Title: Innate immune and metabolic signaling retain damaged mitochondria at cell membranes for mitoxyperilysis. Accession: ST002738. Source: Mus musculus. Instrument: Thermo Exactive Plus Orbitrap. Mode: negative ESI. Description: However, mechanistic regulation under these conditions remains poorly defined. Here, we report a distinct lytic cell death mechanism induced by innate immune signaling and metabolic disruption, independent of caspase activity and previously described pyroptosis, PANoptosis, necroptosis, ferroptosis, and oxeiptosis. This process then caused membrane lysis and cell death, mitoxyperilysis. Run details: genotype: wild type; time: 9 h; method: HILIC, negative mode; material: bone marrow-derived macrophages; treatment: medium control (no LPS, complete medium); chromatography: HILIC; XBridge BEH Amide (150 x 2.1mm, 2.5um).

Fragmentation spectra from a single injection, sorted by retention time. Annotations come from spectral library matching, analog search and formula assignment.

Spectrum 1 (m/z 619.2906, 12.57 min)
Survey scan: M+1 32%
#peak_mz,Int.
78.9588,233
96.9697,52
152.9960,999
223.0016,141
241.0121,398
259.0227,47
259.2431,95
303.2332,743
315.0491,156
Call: lysophosphatidylinositol; LPI 20:4; C29H49O12P; [M-H]-.
Assigned peaks: 315.0491: C9H16O10P-; 303.2332: C20H31O2-; 259.2431: C19H31-; 259.0227: C6H12O9P-; 241.0121: C6H10O8P-; 223.0016: C6H8O7P-; 152.9960: C3H6O5P-; 96.9697: H2O4P-; 78.9588: O3P-

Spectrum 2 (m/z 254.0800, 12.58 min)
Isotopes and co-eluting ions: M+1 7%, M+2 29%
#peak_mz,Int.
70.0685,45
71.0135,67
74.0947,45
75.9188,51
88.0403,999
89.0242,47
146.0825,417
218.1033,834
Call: pantothenic acid, CC(C)(CO)C(O)C(=O)NCCC(=O)O; C9H17NO5, [M+Cl]-. No standard was run. Class: Organooxygen compounds.
Chance of each structure for C9H17NO5 [M+Cl]-: pantothenic acid, CC(C)(CO)C(O)C(=O)NCCC(=O)O (0.96); something else (0.04)
Assigned peaks: 218.1033: C9H16NO5- (HCl lost); 146.0825: C6H12NO3- (*NC(=O)C(O)C(C)(C)CO); 89.0242: C3H5O3-; 88.0403: C3H6NO2-; 71.0135: C3H3O2-

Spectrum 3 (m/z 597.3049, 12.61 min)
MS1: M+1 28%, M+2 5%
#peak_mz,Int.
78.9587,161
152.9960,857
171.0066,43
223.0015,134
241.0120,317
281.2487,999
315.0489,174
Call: LPI 18:1, C27H51O12P, [M-H]-; lysophosphatidylinositol by its class-specific fragments.
Assigned peaks: 315.0489: C9H16O10P-; 281.2487: C18H33O2-; 241.0120: C6H10O8P-; 223.0015: C6H8O7P-; 171.0066: C3H8O6P-; 152.9960: C3H6O5P-; 78.9587: O3P-

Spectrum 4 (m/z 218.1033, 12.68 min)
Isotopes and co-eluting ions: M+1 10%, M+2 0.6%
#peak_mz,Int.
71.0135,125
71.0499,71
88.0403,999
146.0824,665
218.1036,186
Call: [M-H]- of pantothenic acid (C9H17NO5); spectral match. CC(C)(CO)C(O)C(=O)NCCC(=O)O Stereochemistry is not determined. (Organic oxygen compounds > Organooxygen compounds).
Assigned peaks: 218.1036: C9H16NO5- precursor; 146.0824: C6H12NO3- (*NC(=O)C(O)C(C)(C)CO); 88.0403: C3H6NO2-; 71.0499: C4H7O- (*C(C)(C)CO); 71.0135: C3H3O2-

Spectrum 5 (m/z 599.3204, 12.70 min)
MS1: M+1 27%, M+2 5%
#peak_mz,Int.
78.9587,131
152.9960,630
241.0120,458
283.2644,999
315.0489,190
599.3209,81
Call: Fragments are those of a lysophosphatidylinositol. Mass fits LPI 18:0, C27H53O12P, as [M-H]-. Branching and the place of the chain on the backbone are not determined.
Assigned peaks: 599.3209: C27H52O12P- precursor; 315.0489: C9H16O10P-; 283.2644: C18H35O2-; 241.0120: C6H10O8P-; 152.9960: C3H6O5P-; 78.9587: O3P-

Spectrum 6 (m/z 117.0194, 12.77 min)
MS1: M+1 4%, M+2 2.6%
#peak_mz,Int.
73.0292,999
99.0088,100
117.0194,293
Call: C4H5O4-; most likely C4H6O4 as [M-H]-. No structure assigned.
Chance of each structure for C4H6O4 [M-H]-: Succinic acid, O=C(O)CCC(=O)O (0.36); something else (0.64)
Assigned peaks: 117.0194: C4H5O4- precursor; 99.0088: C4H3O3- (H2O lost); 73.0292: C3H5O2- (CO2 lost)

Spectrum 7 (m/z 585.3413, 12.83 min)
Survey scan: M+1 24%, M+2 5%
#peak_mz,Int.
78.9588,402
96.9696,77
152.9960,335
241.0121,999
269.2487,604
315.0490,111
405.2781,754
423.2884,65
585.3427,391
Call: Ion formula C27H54O11P-; adduct and structure open. Class: Glycerophospholipids.
Assigned peaks: 585.3427: C27H54O11P- precursor; 423.2884: C21H44O6P-; 405.2781: C21H42O5P-; 315.0490: C9H16O10P-; 269.2487: C17H33O2-; 241.0121: C6H10O8P-; 152.9960: C3H6O5P-; 96.9696: H2O4P-; 78.9588: O3P-

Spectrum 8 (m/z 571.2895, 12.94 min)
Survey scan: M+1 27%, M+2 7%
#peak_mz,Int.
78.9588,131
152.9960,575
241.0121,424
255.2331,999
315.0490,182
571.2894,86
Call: lysophosphatidylinositol; LPI 16:0; C25H49O12P; [M-H]-.
Assigned peaks: 571.2894: C25H48O12P- precursor; 315.0490: C9H16O10P-; 255.2331: C16H31O2-; 241.0121: C6H10O8P-; 152.9960: C3H6O5P-; 78.9588: O3P-

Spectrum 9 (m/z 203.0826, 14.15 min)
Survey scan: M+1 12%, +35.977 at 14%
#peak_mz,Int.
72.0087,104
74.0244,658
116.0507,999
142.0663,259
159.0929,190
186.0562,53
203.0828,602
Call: [M-H]- of Tryptophan (C11H12N2O2); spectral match. NC(Cc1c[nH]c2ccccc12)C(=O)O No standard was run, so an isomer is possible. Compound class: Organoheterocyclic compounds / Indoles and derivatives.
Assigned peaks: 203.0828: C11H11N2O2- precursor; 186.0562: C11H8NO2- (NH3 lost); 159.0929: C10H11N2- (CO2 lost); 142.0663: C10H8N- (CH3NO2 lost); 116.0507: C8H6N- (*c1c[nH]c2ccccc12); 74.0244: C2H4NO2- glycinate; 72.0087: C2H2NO2-

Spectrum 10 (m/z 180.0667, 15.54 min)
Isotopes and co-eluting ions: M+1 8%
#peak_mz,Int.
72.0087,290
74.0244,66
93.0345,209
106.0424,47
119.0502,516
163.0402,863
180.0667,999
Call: [M-H]-, C9H11NO3, NC(Cc1ccc(O)cc1)C(=O)O, Tyrosine [level 2].
Assigned peaks: 180.0667: C9H10NO3- precursor; 163.0402: C9H7O3- (NH3 lost); 119.0502: C8H7O- (CH3NO2 lost); 93.0345: C6H5O- (*c1ccc(O)cc1); 74.0244: C2H4NO2- glycinate; 72.0087: C2H2NO2-

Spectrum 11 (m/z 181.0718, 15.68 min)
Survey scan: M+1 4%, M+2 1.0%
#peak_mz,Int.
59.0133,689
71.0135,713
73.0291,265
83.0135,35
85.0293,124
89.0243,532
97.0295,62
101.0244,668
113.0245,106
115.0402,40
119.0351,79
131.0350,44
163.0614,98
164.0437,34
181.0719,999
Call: [M-H]- of C6H14O6. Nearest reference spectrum Mannitol, OCC(O)C(O)C(O)C(O)CO; the fit is partial, so an isomer is as likely. Class: Organic oxygen compounds > Organooxygen compounds.
Assigned peaks: 181.0719: C6H13O6- precursor; 163.0614: C6H11O5- (H2O lost); 131.0350: C5H7O4- (CH6O2 lost); 119.0351: C4H7O4- (C2H6O2 lost); 115.0402: C5H7O3- (CH6O3 lost); 113.0245: C5H5O3- (CH8O3 lost); 101.0244: C4H5O3- (C2H8O3 lost); 97.0295: C5H5O2- (CH8O4 lost); 89.0243: C3H5O3- (C3H8O3 lost); 85.0293: C4H5O2- (C2H8O4 lost); 83.0135: C4H3O2- (C2H10O4 lost); 73.0291: C3H5O2-; 71.0135: C3H3O2-; 59.0133: C2H3O2-

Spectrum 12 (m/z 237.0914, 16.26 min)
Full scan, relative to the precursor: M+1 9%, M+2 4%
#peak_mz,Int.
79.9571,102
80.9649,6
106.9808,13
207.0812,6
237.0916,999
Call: 4-(2-Hydroxyethyl)-1-piperazineethanesulfonic acid, O=S(=O)(O)CCN1CCN(CCO)CC1; C8H18N2O4S, [M-H]-. No standard was run. Class: Diazinanes.
Chance of each structure for C8H18N2O4S [M-H]-: 4-(2-Hydroxyethyl)-1-piperazineethanesulfonic acid, O=S(=O)(O)CCN1CCN(CCO)CC1 (0.93); something else (0.07)
Assigned peaks: 237.0916: C8H17N2O4S- precursor; 207.0812: C7H15N2O3S- (CH2O lost); 106.9808: C2H3O3S-; 80.9649: HO3S-

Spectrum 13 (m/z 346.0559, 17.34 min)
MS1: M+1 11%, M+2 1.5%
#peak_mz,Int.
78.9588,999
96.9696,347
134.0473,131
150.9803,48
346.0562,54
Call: Ion formula C10H13N5O7P-; adduct and structure open.
Assigned peaks: 346.0562: C10H13N5O7P- precursor; 150.9803: C3H4O5P-; 134.0473: C5H4N5-; 96.9696: H2O4P-; 78.9588: O3P-

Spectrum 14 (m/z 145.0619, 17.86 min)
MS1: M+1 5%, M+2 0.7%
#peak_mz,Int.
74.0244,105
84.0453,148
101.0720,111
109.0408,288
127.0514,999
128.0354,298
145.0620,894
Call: Neutral formula C5H10N2O3 ([M-H]-); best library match Glutamine, SMILES N=C(O)CCC(N)C(=O)O. Alternative with the same formula: Ala-gly (CC(N)C(=O)NCC(=O)O). Class: Organic acids and derivatives / Carboxylic acids and derivatives.
Assigned peaks: 145.0620: C5H9N2O3- precursor; 128.0354: C5H6NO3- (NH3 lost); 127.0514: C5H7N2O2- (H2O lost); 109.0408: C5H5N2O- (2 H2O lost); 101.0720: C4H9N2O- (CO2 lost); 84.0453: C4H6NO- (CH3NO2 lost); 74.0244: C2H4NO2- (C3H5NO lost)

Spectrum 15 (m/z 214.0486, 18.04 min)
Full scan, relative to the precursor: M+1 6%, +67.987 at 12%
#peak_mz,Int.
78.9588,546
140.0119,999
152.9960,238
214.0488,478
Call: Ion formula C5H13NO6P-; adduct and structure open. Class: Glycerophospholipids.
Assigned peaks: 214.0488: C5H13NO6P- precursor; 152.9960: C3H6O5P- (C2H7NO lost); 140.0119: C2H7NO4P- (C3H6O2 lost); 78.9588: O3P-

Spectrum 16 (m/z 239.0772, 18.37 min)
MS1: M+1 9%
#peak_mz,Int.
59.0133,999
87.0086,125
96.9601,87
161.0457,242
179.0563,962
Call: Ion formula C8H15O8-; adduct and structure open.
Assigned peaks: 179.0563: C6H11O6- (C2H4O2 lost); 161.0457: C6H9O5- (C2H6O3 lost); 87.0086: C3H3O3-; 59.0133: C2H3O2-

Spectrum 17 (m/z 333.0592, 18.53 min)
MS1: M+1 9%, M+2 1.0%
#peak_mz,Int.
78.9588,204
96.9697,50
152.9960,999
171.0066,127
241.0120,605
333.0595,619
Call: C9H18O11P-; most likely C9H19O11P as [M-H]-. No structure assigned. Class: Glycerophospholipids.
Chance of each structure for C9H19O11P [M-H]-: Glycerylphosphoinositol, O=P(O)(OCC(O)CO)OC1C(O)C(O)C(O)C(O)C1O (0.49); O=P(O)(OCC(O)CO)OC1OC(CO)C(O)C(O)C1O (0.07); O=P(O)(OC(CO)CO)OC1C(O)C(O)C(O)C(O)C1O (in silico) (0.03); something else (0.41)
Assigned peaks: 333.0595: C9H18O11P- precursor; 241.0120: C6H10O8P- (C3H8O3 lost); 171.0066: C3H8O6P-; 152.9960: C3H6O5P-; 96.9697: H2O4P-; 78.9588: O3P-

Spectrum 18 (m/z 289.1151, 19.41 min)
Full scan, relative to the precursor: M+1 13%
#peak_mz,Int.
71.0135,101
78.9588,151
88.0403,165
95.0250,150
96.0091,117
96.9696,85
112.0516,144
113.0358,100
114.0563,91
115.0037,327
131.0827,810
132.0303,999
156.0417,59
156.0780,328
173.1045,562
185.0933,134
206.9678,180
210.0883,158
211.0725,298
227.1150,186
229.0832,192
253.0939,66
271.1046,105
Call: C10H18N4O6, seen as [M-H]-. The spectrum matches Argininosuccinic acid, N=C(NCCCC(N)C(=O)O)NC(CC(=O)O)C(=O)O (MSI level 2). Class: Organic acids and derivatives / Carboxylic acids and derivatives.
Assigned peaks: 271.1046: C10H15N4O5- (H2O lost); 229.0832: C9H13N2O5- (CH4N2O lost); 227.1150: C9H15N4O3- (CH2O3 lost); 211.0725: C9H11N2O4- (CH6N2O2 lost); 210.0883: C9H12N3O3- (CH5NO3 lost); 185.0933: C8H13N2O3-; 173.1045: C6H13N4O2- (*NC(=N)NCCCC(N)C(=O)O); 156.0780: C6H10N3O2- (*C(=N)NCCCC(N)C(=O)O); 132.0303: C4H6NO4- (*NC(CC(=O)O)C(=O)O); 131.0827: C5H11N2O2- (*NCCCC(N)C(=O)O); 115.0037: C4H3O4- (*C(CC(=O)O)C(=O)O); 88.0403: C3H6NO2-

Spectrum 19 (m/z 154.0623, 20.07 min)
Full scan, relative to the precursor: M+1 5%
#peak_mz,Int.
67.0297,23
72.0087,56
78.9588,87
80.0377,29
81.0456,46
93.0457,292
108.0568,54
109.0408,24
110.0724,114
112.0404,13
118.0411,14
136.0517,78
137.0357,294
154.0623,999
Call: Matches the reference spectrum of histidine. Formula C6H9N3O2, ion [M-H]-, structure NC(Cc1cnc[nH]1)C(=O)O. A positional isomer or stereoisomer could give the same spectrum. Belongs to Organic acids and derivatives > Carboxylic acids and derivatives.
Assigned peaks: 154.0623: C6H8N3O2- precursor; 137.0357: C6H5N2O2- (NH3 lost); 136.0517: C6H6N3O- (H2O lost); 118.0411: C6H4N3- (2 H2O lost); 110.0724: C5H8N3- (CO2 lost); 109.0408: C5H5N2O- (CH3NO lost); 108.0568: C5H6N3- (CH2O2 lost); 93.0457: C5H5N2- (CH3NO2 lost); 81.0456: C4H5N2- (*Cc1cnc[nH]1); 72.0087: C2H2NO2- (C4H6N2 lost); 67.0297: C3H3N2- (C3H5NO2 lost)

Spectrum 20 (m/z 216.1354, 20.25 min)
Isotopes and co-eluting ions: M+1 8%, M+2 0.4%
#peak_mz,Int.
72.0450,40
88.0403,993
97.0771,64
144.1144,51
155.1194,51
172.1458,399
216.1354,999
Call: Ion formula C9H18N3O3-; adduct and structure open. Class: Carboxylic acids and derivatives.
Assigned peaks: 216.1354: C9H18N3O3- precursor; 172.1458: C8H18N3O- (CO2 lost); 155.1194: C8H15N2O- (CH3NO2 lost); 144.1144: C6H14N3O- (C3H4O2 lost); 97.0771: C5H9N2-; 88.0403: C3H6NO2-; 72.0450: C3H6NO-

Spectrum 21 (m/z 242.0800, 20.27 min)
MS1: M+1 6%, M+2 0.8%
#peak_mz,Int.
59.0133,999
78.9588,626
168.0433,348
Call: Ion formula C7H17NO6P-; adduct and structure open.
Assigned peaks: 168.0433: C4H11NO4P- (C3H6O2 lost); 78.9588: O3P-; 59.0133: C2H3O2-

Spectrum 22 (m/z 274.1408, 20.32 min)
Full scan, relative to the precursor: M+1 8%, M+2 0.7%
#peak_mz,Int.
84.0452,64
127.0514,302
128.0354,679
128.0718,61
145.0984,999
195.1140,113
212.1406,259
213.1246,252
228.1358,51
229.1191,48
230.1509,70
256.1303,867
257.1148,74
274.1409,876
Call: Ion formula C11H20N3O5-; adduct and structure open.
Assigned peaks: 274.1409: C11H20N3O5- precursor; 257.1148: C11H17N2O5- (NH3 lost); 256.1303: C11H18N3O4- (H2O lost); 230.1509: C10H20N3O3- (CO2 lost); 229.1191: C10H17N2O4- (CH3NO lost); 228.1358: C10H18N3O3- (CH2O2 lost); 213.1246: C10H17N2O3- (CH3NO2 lost); 212.1406: C10H18N3O2- (CH2O3 lost); 195.1140: C10H15N2O2- (CH5NO3 lost); 145.0984: C6H13N2O2-; 128.0718: C6H10NO2-; 128.0354: C5H6NO3-; 127.0514: C5H7N2O2-; 84.0452: C4H6NO-
